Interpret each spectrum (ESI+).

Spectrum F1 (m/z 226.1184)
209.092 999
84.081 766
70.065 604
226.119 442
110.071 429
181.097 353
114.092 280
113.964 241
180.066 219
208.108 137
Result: Likely formula C10H15N3O3 ([M+H]+, ion C10H16N3O3+). Likely class: Carboxylic acids and derivatives. (p = 0.86). It comes off at 29 s.
Fragment ions: 70.065: C4H8N+ | 84.081: C5H10N+ | 110.071: C5H8N3+ | 114.092: C6H12NO+ | 180.066: C9H10NO3+ | 181.097: C9H13N2O2+ | 208.108: C10H14N3O2+ | 209.092: C10H13N2O3+ | 226.119: C10H16N3O3+ (precursor)

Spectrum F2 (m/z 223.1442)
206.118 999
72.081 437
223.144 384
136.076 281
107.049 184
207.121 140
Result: Composition C12H19N2O2+; not identified further. Likely class: Benzene and substituted derivatives. (p = 1.00). It comes off at 29 s.
Fragment ions: 72.081: C4H10N+ | 107.049: C7H7O+ | 136.076: C8H10NO+ | 206.118: C12H16NO2+ | 223.144: C12H19N2O2+ (precursor)

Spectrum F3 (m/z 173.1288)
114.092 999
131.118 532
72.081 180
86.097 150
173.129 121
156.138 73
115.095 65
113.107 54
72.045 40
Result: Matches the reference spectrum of N-(4-acetamidobutyl)acetamide. Formula C8H16N2O2, ion [M+H]+, structure CC(=O)NCCCCNC(C)=O. Belongs to Organic acids and derivatives / Carboxylic acids and derivatives. It comes off at 30 s.
Fragment ions: 72.045: C3H6NO+ | 72.081: C4H10N+ | 86.097: C5H12N+ | 113.107: C6H13N2+ | 114.092: C6H12NO+ (*CCCCNC(C)=O) | 131.118: C6H15N2O+ | 173.129: C8H17N2O2+ (precursor)

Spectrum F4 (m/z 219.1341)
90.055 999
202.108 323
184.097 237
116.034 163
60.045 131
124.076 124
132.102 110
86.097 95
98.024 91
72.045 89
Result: Likely formula C9H18N2O4 ([M+H]+, ion C9H19N2O4+). Likely class: Carboxylic acids and derivatives. (p = 0.96). It comes off at 34 s.
Chance of each structure for C9H18N2O4 [M+H]+: Pantothenamide, CC(C)(CO)C(O)C(=O)NCCC(N)=O: 47% | CC(C)(CN)C(O)C(=O)NCCC(=O)O: 4% | not listed: 49%
Fragment ions: 60.045: C2H6NO+ | 72.045: C3H6NO+ | 86.097: C5H12N+ | 90.055: C3H8NO2+ | 98.024: C4H4NO2+ | 116.034: C4H6NO3+ | 124.076: C7H10NO+ | 132.102: C6H14NO2+ | 184.097: C9H14NO3+ | 202.108: C9H16NO4+

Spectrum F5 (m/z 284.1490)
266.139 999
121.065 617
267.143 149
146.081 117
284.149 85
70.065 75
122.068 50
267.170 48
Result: Likely formula C14H21NO5 ([M+H]+, ion C14H22NO5+). (p = 0.88). It comes off at 35 s.
Fragment ions: 70.065: C4H8N+ | 121.065: C8H9O+ | 146.081: C6H12NO3+ | 266.139: C14H20NO4+ | 284.149: C14H22NO5+ (precursor)

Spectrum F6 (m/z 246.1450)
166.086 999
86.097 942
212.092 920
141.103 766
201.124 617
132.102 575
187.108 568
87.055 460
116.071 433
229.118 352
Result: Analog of aspartylleucine (CC(C)CC(NC(=O)C(N)CC(=O)O)C(=O)O); mass difference -0.9840, +HN -O. So [M+H]+ of C10H19N3O4. The link is tentative. It comes off at 35 s.
Fragment ions: 86.097: C5H12N+ | 87.055: C3H7N2O+ | 116.071: C5H10NO2+ | 132.102: C6H14NO2+ | 141.103: C7H13N2O+ | 166.086: C9H12NO2+ | 187.108: C8H15N2O3+ | 201.124: C9H17N2O3+ | 229.118: C10H17N2O4+

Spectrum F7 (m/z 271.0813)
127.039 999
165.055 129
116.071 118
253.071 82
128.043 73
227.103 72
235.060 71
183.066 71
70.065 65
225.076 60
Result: Composition C12H15O7+; not identified further. (p = 0.93). It comes off at 39 s.
Fragment ions: 127.039: C6H7O3+ | 165.055: C9H9O3+ | 183.066: C9H11O4+ | 225.076: C11H13O5+ | 235.060: C12H11O5+ | 253.071: C12H13O6+

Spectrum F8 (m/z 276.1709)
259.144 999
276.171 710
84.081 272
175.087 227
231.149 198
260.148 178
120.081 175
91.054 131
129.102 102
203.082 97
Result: Composition C15H22N3O2+; not identified further. Likely class: Carboxylic acids and derivatives. (p = 1.00). It comes off at 40 s.
Chance of each structure for C15H21N3O2 [M+H]+: 3-(4-aminobutyl)-6-benzylpiperazine-2,5-dione, NCCCCC1NC(=O)C(Cc2ccccc2)NC1=O: 41% | not listed: 59%
Fragment ions: 84.081: C5H10N+ | 91.054: C7H7+ | 120.081: C8H10N+ | 129.102: C6H13N2O+ | 175.087: C10H11N2O+ | 203.082: C11H11N2O2+ | 231.149: C14H19N2O+ | 259.144: C15H19N2O2+ | 276.171: C15H22N3O2+ (precursor)

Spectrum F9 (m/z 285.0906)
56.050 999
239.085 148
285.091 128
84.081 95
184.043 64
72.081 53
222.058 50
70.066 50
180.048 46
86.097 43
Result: Likely formula C12H16N2O4S ([M+H]+, ion C12H17N2O4S+). Likely class: Carboxylic acids and derivatives. (p = 0.97). It comes off at 40 s.
Chance of each structure for C12H16N2O4S [M+H]+: CC(=O)Nc1ccc(O)c(SCCC(N)C(=O)O)c1 (in silico): 22% | not listed: 78%
Fragment ions: 56.050: C3H6N+ | 70.066: C4H8N+ | 72.081: C4H10N+ | 84.081: C5H10N+ | 86.097: C5H12N+ | 180.048: C9H10NOS+ | 184.043: C8H10NO2S+ | 222.058: C11H12NO2S+ | 239.085: C11H15N2O2S+ | 285.091: C12H17N2O4S+ (precursor)

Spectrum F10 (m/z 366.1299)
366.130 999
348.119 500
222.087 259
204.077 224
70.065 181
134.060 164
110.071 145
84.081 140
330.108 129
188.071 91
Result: Best formula C16H19N3O7 as [M+H]+; not identified further. It comes off at 41 s.
Fragment ions: 70.065: C4H8N+ | 84.081: C5H10N+ | 110.071: C5H8N3+ | 134.060: C8H8NO+ | 188.071: C11H10NO2+ | 204.077: C10H10N3O2+ | 222.087: C10H12N3O3+ | 330.108: C16H16N3O5+ | 348.119: C16H18N3O6+ | 366.130: C16H20N3O7+ (precursor)

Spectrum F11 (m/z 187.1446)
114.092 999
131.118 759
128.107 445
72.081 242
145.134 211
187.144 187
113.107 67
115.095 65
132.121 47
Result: Composition C9H19N2O2+; not identified further. Likely class: Carboxylic acids and derivatives. (p = 1.00). It comes off at 41 s.
Fragment ions: 72.081: C4H10N+ | 113.107: C6H13N2+ | 114.092: C6H12NO+ | 128.107: C7H14NO+ | 131.118: C6H15N2O+ | 145.134: C7H17N2O+ | 187.144: C9H19N2O2+ (precursor)

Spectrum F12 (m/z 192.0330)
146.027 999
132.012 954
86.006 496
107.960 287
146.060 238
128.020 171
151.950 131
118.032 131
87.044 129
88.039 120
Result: Likely formula C6H9NO4S ([M+H]+, ion C6H10NO4S+). Likely class: Carboxylic acids and derivatives. (p = 0.94). It comes off at 42 s.
Chance of each structure for C6H9NO4S [M+H]+: 2-(carboxymethyl)-1,3-thiazolidine-4-carboxylic acid, O=C(O)CC1NC(C(=O)O)CS1: 30% | 2-methoxycarbonyl-1,3-thiazolidine-4-carboxylic acid, COC(=O)C1NC(C(=O)O)CS1: 26% | not listed: 44%
Fragment ions: 86.006: C3H4NS+ | 87.044: C4H7O2+ | 88.039: C3H6NO2+ | 118.032: C4H8NOS+ | 132.012: C4H6NO2S+ | 146.027: C5H8NO2S+

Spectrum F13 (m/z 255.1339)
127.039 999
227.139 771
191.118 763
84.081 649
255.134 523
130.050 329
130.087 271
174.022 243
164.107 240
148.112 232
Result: Composition C12H19N2O4+; not identified further. Likely class: Carboxylic acids and derivatives. (p = 0.96). It comes off at 44 s.
Fragment ions: 84.081: C5H10N+ | 127.039: C6H7O3+ | 130.050: C5H8NO3+ | 130.087: C6H12NO2+ | 148.112: C10H14N+ | 164.107: C10H14NO+ | 191.118: C11H15N2O+ | 227.139: C11H19N2O3+ | 255.134: C12H19N2O4+ (precursor)

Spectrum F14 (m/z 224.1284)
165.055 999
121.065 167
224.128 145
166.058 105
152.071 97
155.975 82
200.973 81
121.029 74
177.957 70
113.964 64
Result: Composition C12H18NO3+; not identified further. (p = 0.98). It comes off at 44 s.
Fragment ions: 121.029: C7H5O2+ | 121.065: C8H9O+ | 152.071: C8H10NO2+ | 165.055: C9H9O3+ | 224.128: C12H18NO3+ (precursor)

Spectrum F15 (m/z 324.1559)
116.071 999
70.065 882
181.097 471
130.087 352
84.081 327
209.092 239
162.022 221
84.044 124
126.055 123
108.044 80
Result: Likely formula C15H21N3O5 ([M+H]+, ion C15H22N3O5+). (p = 0.92). It comes off at 45 s.
Chance of each structure: O=C1CCC(C(=O)N2CCCC2C(=O)N2CCCC2C(=O)O)N1 as [M+H]+ (in silico): 23% | Glu-Pro-Pro, NC(CCC(=O)O)C(=O)N1CCCC1C(=O)N1CCCC1C(=O)O as [M+H-H2O]+: 5% | not listed: 72%
Fragment ions: 70.065: C4H8N+ | 84.044: C4H6NO+ | 84.081: C5H10N+ | 108.044: C6H6NO+ | 116.071: C5H10NO2+ | 126.055: C6H8NO2+ | 130.087: C6H12NO2+ | 181.097: C9H13N2O2+ | 209.092: C10H13N2O3+

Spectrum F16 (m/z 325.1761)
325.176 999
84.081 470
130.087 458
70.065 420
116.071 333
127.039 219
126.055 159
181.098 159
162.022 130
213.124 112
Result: Tentative composition C16H25N2O5+. (p = 0.86). It comes off at 47 s.
Fragment ions: 70.065: C4H8N+ | 84.081: C5H10N+ | 116.071: C5H10NO2+ | 126.055: C6H8NO2+ | 127.039: C6H7O3+ | 130.087: C6H12NO2+ | 181.098: C9H13N2O2+ | 213.124: C10H17N2O3+ | 325.176: C16H25N2O5+ (precursor)

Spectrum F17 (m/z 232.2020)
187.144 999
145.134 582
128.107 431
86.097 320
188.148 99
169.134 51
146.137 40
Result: Likely formula C11H22N2O2 ([M+NH4]+, ion C11H26N3O2+). Likely class: Carboxylic acids and derivatives. (p = 0.90). It comes off at 47 s.
Fragment ions: 86.097: C5H12N+ | 128.107: C7H14NO+ | 145.134: C7H17N2O+ | 169.134: C9H17N2O+ | 187.144: C9H19N2O2+

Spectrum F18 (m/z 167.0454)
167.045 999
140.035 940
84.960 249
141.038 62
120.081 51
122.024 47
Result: Likely formula C7H6N2O3 ([M+H]+, ion C7H7N2O3+). Likely class: Pyridines and derivatives. (p = 0.99). It comes off at 49 s.
Chance of each structure for C7H6N2O3 [M+H]+: 6-carbamoylpyridine-2-carboxylic acid, NC(=O)c1cccc(C(=O)O)n1: 12% | 2-carbamoylpyridine-4-carboxylic acid, NC(=O)c1cc(C(=O)O)ccn1: 8% | not listed: 80%
Fragment ions: 122.024: C6H4NO2+ | 140.035: C6H6NO3+ | 167.045: C7H7N2O3+ (precursor)

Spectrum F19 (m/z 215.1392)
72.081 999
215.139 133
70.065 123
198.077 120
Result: Composition C10H19N2O3+; not identified further. Likely class: Carboxylic acids and derivatives. May be an in-source fragment. (p = 1.00). It comes off at 49 s.
Fragment ions: 70.065: C4H8N+ | 72.081: C4H10N+ | 215.139: C10H19N2O3+ (precursor)

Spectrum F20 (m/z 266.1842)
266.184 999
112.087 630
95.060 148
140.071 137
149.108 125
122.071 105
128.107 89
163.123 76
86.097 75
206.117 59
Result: Likely formula C12H25N3O2 ([M+Na]+, ion C12H25N3NaO2+). Likely class: Carboxylic acids and derivatives. Another ion of the same compound would help confirm this. (p = 0.92). It comes off at 52 s.
Fragment ions: 86.097: C5H12N+ | 95.060: C5H7N2+ | 112.087: C5H10N3+ | 122.071: C6H8N3+ | 128.107: C7H14NO+ | 140.071: C7H10NO2+ | 149.108: C9H13N2+ | 163.123: C10H15N2+ | 266.184: C12H25N3NaO2+ (precursor)

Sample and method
Sample origin: Homo sapiens
MS platform: Q Exactive
Study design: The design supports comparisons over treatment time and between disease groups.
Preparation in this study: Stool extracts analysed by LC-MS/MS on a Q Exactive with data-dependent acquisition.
Sample: material: feces; time: week 2; clinical group: Crohn's disease
Study: Untargeted Metabolomics Samples UCSD
